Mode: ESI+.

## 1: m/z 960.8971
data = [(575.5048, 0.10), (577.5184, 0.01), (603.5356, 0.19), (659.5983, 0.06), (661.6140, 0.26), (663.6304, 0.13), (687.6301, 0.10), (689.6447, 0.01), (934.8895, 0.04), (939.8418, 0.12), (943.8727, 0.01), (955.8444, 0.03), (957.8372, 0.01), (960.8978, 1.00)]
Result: Level 3: TG 58:2 | C61H114O6 | [M+NH4]+. Eluted at 677 s.
Peaks:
960.8978 precursor
943.8727 C61H115O6+ loss of NH3
689.6447 C45H85O4+
687.6301 C45H83O4+
663.6304 C43H83O4+
661.6140 C43H81O4+
659.5983 C43H79O4+
603.5356 C39H71O4+
577.5184 C37H69O4+
575.5048 C37H67O4+

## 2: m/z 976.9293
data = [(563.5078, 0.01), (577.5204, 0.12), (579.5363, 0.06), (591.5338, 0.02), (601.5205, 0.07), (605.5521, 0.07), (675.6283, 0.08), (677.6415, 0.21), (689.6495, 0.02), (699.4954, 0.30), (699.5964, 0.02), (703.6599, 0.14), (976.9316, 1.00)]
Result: Level 3: TG 59:1 | C62H118O6 | [M+NH4]+. Eluted at 699 s.
Peaks:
976.9316 precursor
703.6599 C46H87O4+
677.6415 C44H85O4+
675.6283 C44H83O4+
605.5521 C39H73O4+
591.5338 C38H71O4+
579.5363 C37H71O4+
577.5204 C37H69O4+

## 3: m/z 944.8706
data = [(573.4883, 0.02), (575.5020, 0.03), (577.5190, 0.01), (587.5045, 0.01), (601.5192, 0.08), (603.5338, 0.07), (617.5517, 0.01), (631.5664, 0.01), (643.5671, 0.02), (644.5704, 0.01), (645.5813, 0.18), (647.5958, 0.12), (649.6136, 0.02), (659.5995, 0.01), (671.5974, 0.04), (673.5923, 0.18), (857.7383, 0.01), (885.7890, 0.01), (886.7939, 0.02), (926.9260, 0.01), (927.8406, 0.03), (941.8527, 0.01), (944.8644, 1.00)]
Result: Level 3: TG 57:3 | C60H110O6 | [M+NH4]+. Eluted at 659 s.
Peaks:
944.8644 precursor
927.8406 C60H111O6+ loss of NH3
885.7890 C57H105O6+ loss of C3H9N
671.5974 C44H79O4+
659.5995 C43H79O4+
649.6136 C42H81O4+
647.5958 C42H79O4+
645.5813 C42H77O4+
643.5671 C42H75O4+
631.5664 C41H75O4+
603.5338 C39H71O4+
601.5192 C39H69O4+
587.5045 C38H67O4+
575.5020 C37H67O4+
573.4883 C37H65O4+

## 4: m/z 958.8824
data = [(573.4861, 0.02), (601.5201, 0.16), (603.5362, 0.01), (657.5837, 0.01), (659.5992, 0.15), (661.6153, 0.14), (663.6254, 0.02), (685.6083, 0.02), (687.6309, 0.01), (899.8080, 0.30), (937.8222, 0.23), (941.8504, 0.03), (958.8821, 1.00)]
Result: Lipid: TG 58:3 (C61H112O6, [M+NH4]+). Eluted at 666 s.
Peaks:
958.8821 precursor
941.8504 C61H113O6+ loss of NH3
899.8080 C58H107O6+ loss of C3H9N
685.6083 C45H81O4+
663.6254 C43H83O4+
661.6153 C43H81O4+
659.5992 C43H79O4+
657.5837 C43H77O4+
601.5201 C39H69O4+
573.4861 C37H65O4+

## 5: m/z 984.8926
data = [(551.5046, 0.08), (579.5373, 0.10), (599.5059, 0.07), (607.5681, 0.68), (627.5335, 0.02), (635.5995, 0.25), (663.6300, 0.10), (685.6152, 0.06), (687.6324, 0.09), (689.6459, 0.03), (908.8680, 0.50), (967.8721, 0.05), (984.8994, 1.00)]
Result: Ion formula C63H118NO6+; adduct and structure open. Likely class: Glycerolipids. Eluted at 671 s.
Peaks:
984.8994 precursor
967.8721 C63H115O6+ loss of NH3
908.8680 C57H114NO6+ loss of C6H4
689.6459 C45H85O4+
687.6324 C45H83O4+
685.6152 C45H81O4+
663.6300 C43H83O4+
635.5995 C41H79O4+
599.5059 C39H67O4+
551.5046 C35H67O4+

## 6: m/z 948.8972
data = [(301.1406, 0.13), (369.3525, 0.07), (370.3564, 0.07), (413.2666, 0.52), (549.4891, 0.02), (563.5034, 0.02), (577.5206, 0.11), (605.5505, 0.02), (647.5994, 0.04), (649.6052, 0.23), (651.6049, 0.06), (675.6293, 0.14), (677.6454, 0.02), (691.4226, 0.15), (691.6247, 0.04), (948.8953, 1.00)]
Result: [M+NH4]+ of TG 57:1, C60H114O6 (rule-based lipid annotation). Eluted at 684 s.
Peaks:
948.8953 precursor
691.6247 C44H83O5+
675.6293 C44H83O4+
647.5994 C42H79O4+
605.5505 C39H73O4+
577.5206 C37H69O4+
369.3525 C27H45+

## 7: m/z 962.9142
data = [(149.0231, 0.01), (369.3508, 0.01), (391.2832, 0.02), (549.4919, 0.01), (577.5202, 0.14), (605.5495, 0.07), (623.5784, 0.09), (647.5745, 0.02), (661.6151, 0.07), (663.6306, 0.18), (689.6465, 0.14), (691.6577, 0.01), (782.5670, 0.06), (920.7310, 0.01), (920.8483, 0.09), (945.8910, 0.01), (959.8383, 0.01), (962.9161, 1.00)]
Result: Ion formula C61H120NO6+; adduct and structure open. Likely class: Glycerolipids. Eluted at 691 s.
Peaks:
962.9161 precursor
689.6465 C45H85O4+
663.6306 C43H83O4+
661.6151 C43H81O4+
605.5495 C39H73O4+
577.5202 C37H69O4+
391.2832 C24H39O4+
369.3508 C27H45+
149.0231 C8H5O3+

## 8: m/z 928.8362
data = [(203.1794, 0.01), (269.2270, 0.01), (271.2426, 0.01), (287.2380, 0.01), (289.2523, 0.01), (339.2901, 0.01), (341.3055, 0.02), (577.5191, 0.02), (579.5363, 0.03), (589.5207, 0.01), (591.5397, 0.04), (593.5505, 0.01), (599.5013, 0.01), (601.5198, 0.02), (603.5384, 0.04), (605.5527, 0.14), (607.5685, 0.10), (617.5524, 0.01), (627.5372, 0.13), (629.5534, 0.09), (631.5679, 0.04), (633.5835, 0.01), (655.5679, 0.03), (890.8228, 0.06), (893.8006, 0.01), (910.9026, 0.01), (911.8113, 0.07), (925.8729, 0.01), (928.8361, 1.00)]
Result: Ion formula C59H110NO6+; adduct and structure open. Likely class: Glycerolipids. Eluted at 644 s.
Peaks:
928.8361 precursor
911.8113 C59H107O6+ loss of NH3
893.8006 C59H105O5+ loss of H2O + NH3
890.8228 C56H108NO6+ loss of C3H2
655.5679 C43H75O4+
633.5835 C41H77O4+
631.5679 C41H75O4+
629.5534 C41H73O4+
627.5372 C41H71O4+
617.5524 C40H73O4+
605.5527 C39H73O4+
603.5384 C39H71O4+
601.5198 C39H69O4+
599.5013 C39H67O4+
593.5505 C38H73O4+
589.5207 C38H69O4+
577.5191 C37H69O4+
341.3055 C21H41O3+
339.2901 C21H39O3+
289.2523 C20H33O+
287.2380 C20H31O+
271.2426 C20H31+
269.2270 C20H29+
203.1794 C15H23+

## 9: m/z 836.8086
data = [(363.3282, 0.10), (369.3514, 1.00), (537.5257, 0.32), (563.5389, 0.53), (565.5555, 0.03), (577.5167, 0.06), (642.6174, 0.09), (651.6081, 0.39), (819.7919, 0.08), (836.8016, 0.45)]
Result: Ion formula probably C53H106NO5+. Eluted at 656 s.
Peaks:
836.8016 precursor
563.5389 C37H71O3+
537.5257 C35H69O3+
369.3514 C27H45+

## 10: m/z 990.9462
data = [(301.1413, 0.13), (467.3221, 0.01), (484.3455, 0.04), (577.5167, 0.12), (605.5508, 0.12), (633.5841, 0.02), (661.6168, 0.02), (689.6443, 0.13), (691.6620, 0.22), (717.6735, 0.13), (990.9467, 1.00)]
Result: triacylglycerol; TG 60:1; C63H120O6; [M+NH4]+. Sum composition; the individual chains are not resolved. Eluted at 709 s.
Peaks:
990.9467 precursor
717.6735 C47H89O4+
691.6620 C45H87O4+
689.6443 C45H85O4+
661.6168 C43H81O4+
633.5841 C41H77O4+
605.5508 C39H73O4+
577.5167 C37H69O4+

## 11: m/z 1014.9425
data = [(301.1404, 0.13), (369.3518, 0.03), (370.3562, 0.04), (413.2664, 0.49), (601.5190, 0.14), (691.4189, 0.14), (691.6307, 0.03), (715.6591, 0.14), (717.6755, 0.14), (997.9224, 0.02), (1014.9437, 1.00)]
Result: triacylglycerol; TG 62:3; C65H120O6; [M+NH4]+. Eluted at 697 s.
Peaks:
1014.9437 precursor
717.6755 C47H89O4+
715.6591 C47H87O4+
601.5190 C39H69O4+
413.2664 C26H37O4+
369.3518 C27H45+
301.1404 C18H21O4+

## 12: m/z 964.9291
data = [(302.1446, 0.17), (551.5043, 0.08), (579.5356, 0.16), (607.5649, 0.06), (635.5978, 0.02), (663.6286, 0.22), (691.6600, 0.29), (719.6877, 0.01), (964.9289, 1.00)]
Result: Lipid: TG 58:0 (C61H118O6, [M+NH4]+). Eluted at 707 s.
Peaks:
964.9289 precursor
691.6600 C45H87O4+
663.6286 C43H83O4+
635.5978 C41H79O4+
607.5649 C39H75O4+
579.5356 C37H71O4+
551.5043 C35H67O4+

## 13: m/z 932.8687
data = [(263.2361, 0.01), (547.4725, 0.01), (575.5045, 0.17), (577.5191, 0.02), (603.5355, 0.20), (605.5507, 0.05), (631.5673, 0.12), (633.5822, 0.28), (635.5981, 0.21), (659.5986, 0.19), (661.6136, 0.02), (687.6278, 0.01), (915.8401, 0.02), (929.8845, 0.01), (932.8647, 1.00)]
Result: Lipid: TG 56:2 (C59H110O6, [M+NH4]+). Eluted at 663 s.
Peaks:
932.8647 precursor
915.8401 C59H111O6+ loss of NH3
687.6278 C45H83O4+
661.6136 C43H81O4+
659.5986 C43H79O4+
635.5981 C41H79O4+
633.5822 C41H77O4+
631.5673 C41H75O4+
605.5507 C39H73O4+
603.5355 C39H71O4+
577.5191 C37H69O4+
575.5045 C37H67O4+
547.4725 C35H63O4+

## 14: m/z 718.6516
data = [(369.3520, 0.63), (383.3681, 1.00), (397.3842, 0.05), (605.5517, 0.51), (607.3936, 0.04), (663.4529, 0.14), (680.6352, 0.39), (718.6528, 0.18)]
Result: Ion formula C49H84NO2+; adduct and structure open. Likely class: Steroids and steroid derivatives. Eluted at 650 s.
Peaks:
718.6528 precursor
680.6352 C46H82NO2+ loss of C3H2
397.3842 C29H49+
383.3681 C28H47+
369.3520 C27H45+

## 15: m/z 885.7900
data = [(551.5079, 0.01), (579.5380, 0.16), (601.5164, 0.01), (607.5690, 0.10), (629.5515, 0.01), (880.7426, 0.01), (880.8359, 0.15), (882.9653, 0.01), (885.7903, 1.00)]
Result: Ion formula probably C55H106NaO6+. Eluted at 661 s.
Peaks:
885.7903 precursor
629.5515 C39H74NaO4+
607.5690 C39H75O4+
601.5164 C37H70NaO4+
579.5380 C37H71O4+

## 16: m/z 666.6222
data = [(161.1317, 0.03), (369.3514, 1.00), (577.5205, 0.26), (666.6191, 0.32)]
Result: Ion formula C45H80NO2+; adduct and structure open. Likely class: Steroids and steroid derivatives. Eluted at 634 s.
Peaks:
666.6191 precursor
369.3514 C27H45+

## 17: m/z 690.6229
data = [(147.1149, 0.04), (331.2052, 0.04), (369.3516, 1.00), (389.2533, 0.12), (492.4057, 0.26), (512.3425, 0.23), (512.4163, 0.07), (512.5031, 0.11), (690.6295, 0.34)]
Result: [M+NH4]+ of CE 20:4, C47H76O2 (rule-based lipid annotation). Eluted at 687 s.
Peaks:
369.3516 C27H45+

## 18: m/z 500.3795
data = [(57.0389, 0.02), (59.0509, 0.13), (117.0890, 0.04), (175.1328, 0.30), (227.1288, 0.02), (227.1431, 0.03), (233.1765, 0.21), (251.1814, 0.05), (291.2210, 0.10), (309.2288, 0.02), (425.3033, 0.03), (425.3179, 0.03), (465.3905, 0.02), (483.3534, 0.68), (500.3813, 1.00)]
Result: Ion formula C24H54NO9+; adduct and structure open. Likely class: Organooxygen compounds. Eluted at 873 s.
Peaks:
500.3813 precursor
483.3534 C24H51O9+ loss of NH3
227.1431 C16H19O+
175.1328 C9H19O3+

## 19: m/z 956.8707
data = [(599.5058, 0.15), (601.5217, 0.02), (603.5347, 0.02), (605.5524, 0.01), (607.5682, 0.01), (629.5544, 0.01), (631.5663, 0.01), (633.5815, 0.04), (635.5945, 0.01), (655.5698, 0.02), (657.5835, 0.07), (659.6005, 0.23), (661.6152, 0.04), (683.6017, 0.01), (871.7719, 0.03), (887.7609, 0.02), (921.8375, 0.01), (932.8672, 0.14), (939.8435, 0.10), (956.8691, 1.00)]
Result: Ion formula C61H114NO6+; adduct and structure open. Likely class: Glycerolipids. Eluted at 654 s.
Peaks:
956.8691 precursor
939.8435 C61H111O6+ loss of NH3
871.7719 C56H103O6+ loss of C5H11N
661.6152 C43H81O4+
659.6005 C43H79O4+
657.5835 C43H77O4+
655.5698 C43H75O4+
635.5945 C41H79O4+
633.5815 C41H77O4+
631.5663 C41H75O4+
605.5524 C39H73O4+
603.5347 C39H71O4+
601.5217 C39H69O4+
599.5058 C39H67O4+

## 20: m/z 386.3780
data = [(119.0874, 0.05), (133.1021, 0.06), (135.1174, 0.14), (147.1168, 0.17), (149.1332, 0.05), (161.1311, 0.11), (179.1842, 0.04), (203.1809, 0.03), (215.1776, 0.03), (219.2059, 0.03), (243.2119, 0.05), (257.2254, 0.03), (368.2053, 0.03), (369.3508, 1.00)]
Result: Ion formula C27H48N+; adduct and structure open. Likely class: Steroids and steroid derivatives. Eluted at 632 s.
Peaks:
369.3508 C27H45+ loss of NH3
243.2119 C18H27+
161.1311 C12H17+
149.1332 C11H17+
147.1168 C11H15+
135.1174 C10H15+
133.1021 C10H13+

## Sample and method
Sample: run type: pooled QC; method: QTOF positive mode
Dataset: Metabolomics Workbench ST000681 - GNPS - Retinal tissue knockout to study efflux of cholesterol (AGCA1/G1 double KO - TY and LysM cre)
